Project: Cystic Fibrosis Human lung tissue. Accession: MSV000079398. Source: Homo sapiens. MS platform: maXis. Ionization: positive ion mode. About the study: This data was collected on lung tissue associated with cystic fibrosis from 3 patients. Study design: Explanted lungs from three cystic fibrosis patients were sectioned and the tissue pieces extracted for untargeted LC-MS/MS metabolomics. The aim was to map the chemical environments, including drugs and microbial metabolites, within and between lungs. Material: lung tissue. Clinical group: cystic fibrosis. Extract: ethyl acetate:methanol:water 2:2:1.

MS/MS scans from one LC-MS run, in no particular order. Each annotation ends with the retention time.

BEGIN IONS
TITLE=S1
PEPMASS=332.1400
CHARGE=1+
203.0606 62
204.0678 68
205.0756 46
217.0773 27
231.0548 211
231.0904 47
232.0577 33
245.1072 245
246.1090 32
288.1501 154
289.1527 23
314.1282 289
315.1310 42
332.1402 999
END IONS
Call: Likely formula C17H18FN3O3 ([M+H]+, ion C17H19FN3O3+). Class: Quinolines and derivatives. RT 3.5 min.

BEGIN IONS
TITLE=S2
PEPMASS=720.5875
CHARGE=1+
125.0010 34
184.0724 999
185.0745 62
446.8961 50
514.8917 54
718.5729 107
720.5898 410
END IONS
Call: [M+H]+ of PC O-32:0, C40H82NO7P (rule-based lipid annotation). Only the total of carbons and double bonds is known. RT 11.2 min.

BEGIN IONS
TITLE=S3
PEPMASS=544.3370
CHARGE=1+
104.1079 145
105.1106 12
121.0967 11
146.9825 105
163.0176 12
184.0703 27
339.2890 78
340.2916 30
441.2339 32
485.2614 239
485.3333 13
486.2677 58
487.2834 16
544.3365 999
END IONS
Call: Likely formula C26H52NO7P ([M+Na]+, ion C26H52NNaO7P+). Class: Glycerophospholipids. RT 8.0 min.

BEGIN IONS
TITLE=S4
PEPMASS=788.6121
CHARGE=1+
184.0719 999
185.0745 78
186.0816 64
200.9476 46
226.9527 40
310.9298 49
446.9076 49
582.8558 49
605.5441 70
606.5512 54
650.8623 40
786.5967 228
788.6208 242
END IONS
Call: phosphatidylcholine; PC 36:1; C44H86NO8P; [M+H]+. RT 10.7 min.

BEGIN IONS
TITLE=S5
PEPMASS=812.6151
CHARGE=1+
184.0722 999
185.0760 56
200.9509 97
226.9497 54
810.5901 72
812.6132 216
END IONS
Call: Level 3: PC 38:3 | C46H86NO8P | [M+H]+. RT 10.9 min.

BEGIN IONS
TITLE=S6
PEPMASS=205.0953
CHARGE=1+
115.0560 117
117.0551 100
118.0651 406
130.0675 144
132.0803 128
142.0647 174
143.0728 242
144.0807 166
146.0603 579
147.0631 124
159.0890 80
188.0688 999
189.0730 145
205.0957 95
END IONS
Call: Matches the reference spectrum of Tryptophan. Formula C11H12N2O2, ion [M+H]+, structure NC(Cc1c[nH]c2ccccc12)C(=O)O. RT 1.8 min.

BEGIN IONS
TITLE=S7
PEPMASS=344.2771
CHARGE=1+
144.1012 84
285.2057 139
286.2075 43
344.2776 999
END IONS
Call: The ion is C19H38NO4+. Class: Fatty Acyls. RT 6.7 min.

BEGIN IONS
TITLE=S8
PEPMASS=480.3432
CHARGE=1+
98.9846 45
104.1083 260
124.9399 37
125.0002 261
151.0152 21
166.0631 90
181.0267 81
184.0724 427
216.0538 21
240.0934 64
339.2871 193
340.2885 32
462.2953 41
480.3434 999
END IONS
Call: Likely formula C24H50NO6P ([M+H]+, ion C24H51NO6P+). RT 8.0 min.

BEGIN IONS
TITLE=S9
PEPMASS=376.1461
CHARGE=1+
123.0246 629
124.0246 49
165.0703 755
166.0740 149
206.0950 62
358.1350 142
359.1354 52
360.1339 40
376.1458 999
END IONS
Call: C21H23ClFNO2, seen as [M+H]+. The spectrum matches Haloperidol, O=C(CCCN1CCC(O)(c2ccc(Cl)cc2)CC1)c1ccc(F)cc1 (MSI level 2). (Organic oxygen compounds > Organooxygen compounds). RT 5.2 min.

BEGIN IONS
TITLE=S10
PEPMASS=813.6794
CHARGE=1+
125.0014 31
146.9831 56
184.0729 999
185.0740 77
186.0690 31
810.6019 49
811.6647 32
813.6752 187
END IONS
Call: Likely formula C47H93N2O6P ([M+H]+, ion C47H94N2O6P+). Class: Sphingolipids. RT 11.3 min.

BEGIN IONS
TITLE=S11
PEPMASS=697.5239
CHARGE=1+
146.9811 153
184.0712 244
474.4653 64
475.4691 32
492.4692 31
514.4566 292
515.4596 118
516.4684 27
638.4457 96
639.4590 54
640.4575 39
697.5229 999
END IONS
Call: Likely formula C37H75N2O6P ([M+Na]+, ion C37H75N2NaO6P+). Class: Sphingolipids. RT 11.2 min.

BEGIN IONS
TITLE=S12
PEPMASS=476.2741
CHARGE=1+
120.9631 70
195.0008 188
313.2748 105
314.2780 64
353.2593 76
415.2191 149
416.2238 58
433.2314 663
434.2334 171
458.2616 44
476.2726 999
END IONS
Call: Level 3: C21H44NO7P | [M+Na]+ | LPE 16:0 or isomer. Compound class: lysophosphatidylethanolamine. RT 7.7 min.

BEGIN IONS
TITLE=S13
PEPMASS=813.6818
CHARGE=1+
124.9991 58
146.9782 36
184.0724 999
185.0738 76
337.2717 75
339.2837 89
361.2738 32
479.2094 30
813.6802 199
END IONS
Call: [M+H]+ of SM 42:2;O2, C47H93N2O6P. RT 11.8 min.

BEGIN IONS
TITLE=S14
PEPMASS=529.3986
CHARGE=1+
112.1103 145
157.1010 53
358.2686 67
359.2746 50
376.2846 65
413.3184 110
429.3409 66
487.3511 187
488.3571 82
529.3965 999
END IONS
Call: Fragments: 487.3511 C29H47N2O4+, 376.2846 C23H38NO3+, 157.1010 C12H13+. Rocuronium, C=CC[N+]1(C2CC3C4CCC5CC(O)C(N6CCOCC6)CC5(C)C4CCC3(C)C2OC(C)=O)CCCC1; C32H53N2O4, [M]+. No standard was run. RT 3.9 min.
Structure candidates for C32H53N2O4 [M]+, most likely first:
  Rocuronium, C=CC[N+]1(C2CC3C4CCC5CC(O)C(N6CCOCC6)CC5(C)C4CCC3(C)C2OC(C)=O)CCCC1 90%
  other 10%

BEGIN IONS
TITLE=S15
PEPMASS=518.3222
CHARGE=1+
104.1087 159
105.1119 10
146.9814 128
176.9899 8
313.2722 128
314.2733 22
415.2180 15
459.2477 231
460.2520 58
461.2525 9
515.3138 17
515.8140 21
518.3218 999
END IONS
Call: [M+Na]+ of LPC 16:0, C24H50NO7P. RT 7.8 min.

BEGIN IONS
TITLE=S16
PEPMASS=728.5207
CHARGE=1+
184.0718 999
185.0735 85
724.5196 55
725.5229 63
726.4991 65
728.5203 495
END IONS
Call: PC 32:3, C40H74NO8P, [M+H]+; phosphatidylcholine by its class-specific fragments. RT 11.8 min.

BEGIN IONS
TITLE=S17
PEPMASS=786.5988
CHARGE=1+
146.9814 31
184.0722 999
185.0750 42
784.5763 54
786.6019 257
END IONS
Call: The ion is C44H85NO8P+. Class: Glycerophospholipids. RT 10.4 min.

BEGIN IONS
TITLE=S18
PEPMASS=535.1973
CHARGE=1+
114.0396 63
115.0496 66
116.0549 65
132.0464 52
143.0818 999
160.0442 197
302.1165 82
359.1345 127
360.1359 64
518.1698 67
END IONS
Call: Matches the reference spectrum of piperacillin. Formula C23H27N5O7S, ion [M+NH4]+, structure CC1(C)SC2C(NC(=O)C(NC(=O)N3CCN(CC)C(=O)C3=O)c3ccccc3)C(=O)N2C1C(=O)O. Belongs to Organic acids and derivatives / Carboxylic acids and derivatives. RT 5.0 min.

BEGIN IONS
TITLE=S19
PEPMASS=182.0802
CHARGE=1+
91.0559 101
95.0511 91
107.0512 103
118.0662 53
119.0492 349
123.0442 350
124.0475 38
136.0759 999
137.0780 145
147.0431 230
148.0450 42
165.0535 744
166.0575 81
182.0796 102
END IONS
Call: The ion is C9H12NO3+. Class: Carboxylic acids and derivatives. RT 0.5 min.

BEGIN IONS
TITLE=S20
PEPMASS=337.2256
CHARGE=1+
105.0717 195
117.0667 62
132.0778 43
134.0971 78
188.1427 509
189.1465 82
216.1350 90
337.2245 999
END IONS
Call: Assigned ions: 188.1427 C13H18N+, 134.0971 C9H12N+. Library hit: CCC(=O)N(c1ccccc1)C1CCN(CCc2ccccc2)CC1; C22H28N2O; [M+H]+. RT 4.8 min.

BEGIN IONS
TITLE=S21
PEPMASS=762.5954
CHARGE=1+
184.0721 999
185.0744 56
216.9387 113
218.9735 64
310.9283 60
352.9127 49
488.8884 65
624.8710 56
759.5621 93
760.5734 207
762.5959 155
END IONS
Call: Fragments are those of a phosphatidylcholine. Mass fits PC 34:0, C42H84NO8P, as [M+H]+. RT 11.1 min.

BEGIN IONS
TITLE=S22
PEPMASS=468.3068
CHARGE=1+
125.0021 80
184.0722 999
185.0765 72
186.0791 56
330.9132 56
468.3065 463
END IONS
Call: The ion is C22H47NO7P+. Class: Glycerophospholipids. RT 6.9 min.

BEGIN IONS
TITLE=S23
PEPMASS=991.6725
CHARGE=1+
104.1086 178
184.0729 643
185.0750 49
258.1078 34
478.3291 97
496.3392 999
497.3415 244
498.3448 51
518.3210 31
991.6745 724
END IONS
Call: The ion is C48H101N2O14P2+. Class: Glycerophospholipids. RT 7.8 min.

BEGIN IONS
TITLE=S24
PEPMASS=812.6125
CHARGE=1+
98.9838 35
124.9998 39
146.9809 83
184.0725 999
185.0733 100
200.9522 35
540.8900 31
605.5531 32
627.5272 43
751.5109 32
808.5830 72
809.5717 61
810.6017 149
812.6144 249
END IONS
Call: Likely formula C46H86NO8P ([M+H]+, ion C46H87NO8P+). Class: Glycerophospholipids. RT 10.3 min.

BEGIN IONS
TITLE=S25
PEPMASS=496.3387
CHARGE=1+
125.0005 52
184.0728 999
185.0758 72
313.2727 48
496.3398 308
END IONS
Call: The ion is C24H51NO7P+. Class: Glycerophospholipids. RT 7.6 min.

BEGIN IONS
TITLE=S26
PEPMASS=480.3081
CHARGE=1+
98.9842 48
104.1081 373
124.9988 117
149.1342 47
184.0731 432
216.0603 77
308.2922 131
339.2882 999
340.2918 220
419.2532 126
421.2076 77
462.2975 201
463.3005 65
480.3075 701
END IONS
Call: Peaks explained: 462.2975 C23H45NO6P+, 419.2532 C21H40O6P+, 339.2882 C21H39O3+, 98.9842 H4O4P+. The ion is C23H47NO7P+. Class: Glycerophospholipids. RT 7.9 min.

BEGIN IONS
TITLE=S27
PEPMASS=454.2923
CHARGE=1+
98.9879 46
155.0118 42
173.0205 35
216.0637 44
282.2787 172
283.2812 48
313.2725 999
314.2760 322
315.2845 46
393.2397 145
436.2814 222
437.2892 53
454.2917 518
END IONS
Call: LPE 16:0, C21H44NO7P, [M+H]+; lysophosphatidylethanolamine by its class-specific fragments. RT 7.7 min.

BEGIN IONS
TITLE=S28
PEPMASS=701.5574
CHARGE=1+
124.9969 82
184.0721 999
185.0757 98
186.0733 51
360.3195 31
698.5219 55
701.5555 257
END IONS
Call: [M+H]+ of SM 34:2;O2, C39H77N2O6P (rule-based lipid annotation). Only the total of carbons and double bonds is known. RT 11.4 min.

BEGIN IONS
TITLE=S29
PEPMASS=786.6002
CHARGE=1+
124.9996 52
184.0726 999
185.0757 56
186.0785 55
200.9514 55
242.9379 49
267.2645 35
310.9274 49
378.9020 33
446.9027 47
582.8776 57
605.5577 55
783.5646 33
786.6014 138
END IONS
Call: PC 36:2, C44H84NO8P, [M+H]+; phosphatidylcholine by its class-specific fragments. RT 11.0 min.
